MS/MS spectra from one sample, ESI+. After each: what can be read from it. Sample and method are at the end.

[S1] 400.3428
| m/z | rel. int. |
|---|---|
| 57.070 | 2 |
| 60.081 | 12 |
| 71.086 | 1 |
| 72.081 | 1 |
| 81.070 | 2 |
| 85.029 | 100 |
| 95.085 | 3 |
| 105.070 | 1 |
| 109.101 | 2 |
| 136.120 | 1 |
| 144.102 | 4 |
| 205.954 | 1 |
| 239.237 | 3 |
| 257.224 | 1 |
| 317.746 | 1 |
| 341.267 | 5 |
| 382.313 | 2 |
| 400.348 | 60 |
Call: Lipid CAR 16:0 (C23H45NO4, [M+H]+), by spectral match. Belongs to acylcarnitine. RT 6.9 min.
Annotated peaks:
57.070 = C4H9+
60.081 = C3H10N+
71.086 = C5H11+
81.070 = C6H9+
85.029 = C4H5O2+
95.085 = C7H11+
109.101 = C8H13+
144.102 = C7H14NO2+
239.237 = C16H31O+

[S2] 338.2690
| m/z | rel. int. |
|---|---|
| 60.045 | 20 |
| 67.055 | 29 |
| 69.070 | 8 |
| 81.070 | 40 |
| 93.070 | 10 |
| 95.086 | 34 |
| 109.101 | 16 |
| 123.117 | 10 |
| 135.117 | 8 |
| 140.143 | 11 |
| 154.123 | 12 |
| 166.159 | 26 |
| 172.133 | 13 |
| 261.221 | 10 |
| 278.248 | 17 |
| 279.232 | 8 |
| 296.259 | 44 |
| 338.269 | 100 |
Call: Composition C20H36NO3+; not identified further. (p = 1.00). RT 6.9 min.
Annotated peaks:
60.045 = C2H6NO+
67.055 = C5H7+
69.070 = C5H9+
81.070 = C6H9+
93.070 = C7H9+
95.086 = C7H11+
109.101 = C8H13+
123.117 = C9H15+
140.143 = C9H18N+
154.123 = C9H16NO+
166.159 = C11H20N+
172.133 = C9H18NO2+
261.221 = C18H29O+ (loss of C2H7NO2)
278.248 = C18H32NO+ (loss of C2H4O2)
279.232 = C18H31O2+ (loss of C2H5NO)
296.259 = C18H34NO2+ (loss of C2H2O)
338.269 = C20H36NO3+ (precursor)

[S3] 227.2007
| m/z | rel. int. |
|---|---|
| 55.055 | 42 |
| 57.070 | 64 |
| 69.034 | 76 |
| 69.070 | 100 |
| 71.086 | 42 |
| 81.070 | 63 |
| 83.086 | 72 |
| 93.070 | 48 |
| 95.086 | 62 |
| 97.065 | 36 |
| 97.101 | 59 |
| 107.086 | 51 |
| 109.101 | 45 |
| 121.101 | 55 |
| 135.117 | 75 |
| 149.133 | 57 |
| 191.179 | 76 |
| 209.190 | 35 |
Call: Composition C14H27O2+; not identified further. (p = 1.00). RT 7.0 min.
Annotated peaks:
55.055 = C4H7+
57.070 = C4H9+
69.034 = C4H5O+
69.070 = C5H9+
71.086 = C5H11+
81.070 = C6H9+
83.086 = C6H11+
93.070 = C7H9+
95.086 = C7H11+
97.065 = C6H9O+
97.101 = C7H13+
107.086 = C8H11+
109.101 = C8H13+
149.133 = C11H17+ (loss of C3H10O2)
191.179 = C14H23+ (loss of 2 H2O)
209.190 = C14H25O+ (loss of H2O)

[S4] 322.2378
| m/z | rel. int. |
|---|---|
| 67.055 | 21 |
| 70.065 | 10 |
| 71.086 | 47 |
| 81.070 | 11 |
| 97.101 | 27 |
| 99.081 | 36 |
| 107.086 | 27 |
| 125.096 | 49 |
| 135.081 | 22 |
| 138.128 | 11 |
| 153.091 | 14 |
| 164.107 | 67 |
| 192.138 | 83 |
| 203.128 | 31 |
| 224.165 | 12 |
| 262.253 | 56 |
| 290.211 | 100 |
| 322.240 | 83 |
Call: Unassigned. RT 7.1 min.

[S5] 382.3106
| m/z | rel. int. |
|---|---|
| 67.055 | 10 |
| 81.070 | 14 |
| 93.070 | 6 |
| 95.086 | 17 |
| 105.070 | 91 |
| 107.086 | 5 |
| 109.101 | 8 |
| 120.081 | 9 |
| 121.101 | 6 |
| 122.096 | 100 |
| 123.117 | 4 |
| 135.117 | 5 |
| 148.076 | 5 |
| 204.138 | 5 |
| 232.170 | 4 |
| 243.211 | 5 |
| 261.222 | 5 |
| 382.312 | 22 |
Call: Likely formula C26H39NO ([M+H]+, ion C26H40NO+). Class: Fatty Acyls. (p = 0.93). RT 7.1 min.
Annotated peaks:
67.055 = C5H7+
81.070 = C6H9+
93.070 = C7H9+
95.086 = C7H11+
105.070 = C8H9+
107.086 = C8H11+
109.101 = C8H13+
120.081 = C8H10N+
122.096 = C8H12N+
148.076 = C9H10NO+
204.138 = C13H18NO+
232.170 = C15H22NO+
243.211 = C18H27+
261.222 = C18H29O+
382.312 = C26H40NO+ (precursor)

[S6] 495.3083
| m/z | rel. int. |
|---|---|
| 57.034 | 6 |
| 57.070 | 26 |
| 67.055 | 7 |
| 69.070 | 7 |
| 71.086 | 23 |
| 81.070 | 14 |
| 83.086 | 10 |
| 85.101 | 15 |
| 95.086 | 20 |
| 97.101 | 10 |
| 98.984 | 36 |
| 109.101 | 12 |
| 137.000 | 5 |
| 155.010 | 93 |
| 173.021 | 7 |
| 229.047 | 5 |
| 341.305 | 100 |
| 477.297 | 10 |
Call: Composition C24H48O8P+; not identified further. Class: Glycerophospholipids. (p = 0.93). RT 7.1 min.
Annotated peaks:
57.034 = C3H5O+
57.070 = C4H9+
67.055 = C5H7+
69.070 = C5H9+
71.086 = C5H11+
81.070 = C6H9+
83.086 = C6H11+
85.101 = C6H13+
95.086 = C7H11+
97.101 = C7H13+
98.984 = H4O4P+
109.101 = C8H13+
137.000 = C3H6O4P+
155.010 = C3H8O5P+
173.021 = C3H10O6P+
229.047 = C6H14O7P+
341.305 = C21H41O3+
477.297 = C24H46O7P+ (loss of H2O)

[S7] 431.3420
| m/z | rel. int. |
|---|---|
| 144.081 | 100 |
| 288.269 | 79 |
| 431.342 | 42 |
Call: Composition C30H43N2+; not identified further. (p = 0.99). RT 7.2 min.
Annotated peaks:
144.081 = C10H10N+
288.269 = C20H34N+
431.342 = C30H43N2+ (precursor)

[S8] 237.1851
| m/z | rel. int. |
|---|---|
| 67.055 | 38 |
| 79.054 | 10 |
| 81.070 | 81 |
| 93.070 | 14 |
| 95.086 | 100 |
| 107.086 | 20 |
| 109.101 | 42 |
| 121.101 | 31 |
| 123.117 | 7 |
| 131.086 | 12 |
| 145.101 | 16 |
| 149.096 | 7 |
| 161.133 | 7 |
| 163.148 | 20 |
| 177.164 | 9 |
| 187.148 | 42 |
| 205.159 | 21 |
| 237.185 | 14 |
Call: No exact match. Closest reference: FA 18:3 methyl ester ([M+H]+ 293.2475), shifted by -56.0626 (-C4H8). Formula C15H24O2, [M+H]+. Reads as C4H8 fewer (shorter chain). The link is tentative. RT 7.3 min.
Annotated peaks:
67.055 = C5H7+
79.054 = C6H7+
81.070 = C6H9+
93.070 = C7H9+
95.086 = C7H11+
107.086 = C8H11+
109.101 = C8H13+
123.117 = C9H15+
149.096 = C10H13O+ (loss of C5H12O)
161.133 = C12H17+ (loss of C3H8O2)
163.148 = C12H19+ (loss of C3H6O2)
187.148 = C14H19+ (loss of CH6O2)
205.159 = C14H21O+ (loss of CH4O)
237.185 = C15H25O2+ (precursor)

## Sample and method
Source given for the study: environmental samples
Instrument: Q Exactive
Method: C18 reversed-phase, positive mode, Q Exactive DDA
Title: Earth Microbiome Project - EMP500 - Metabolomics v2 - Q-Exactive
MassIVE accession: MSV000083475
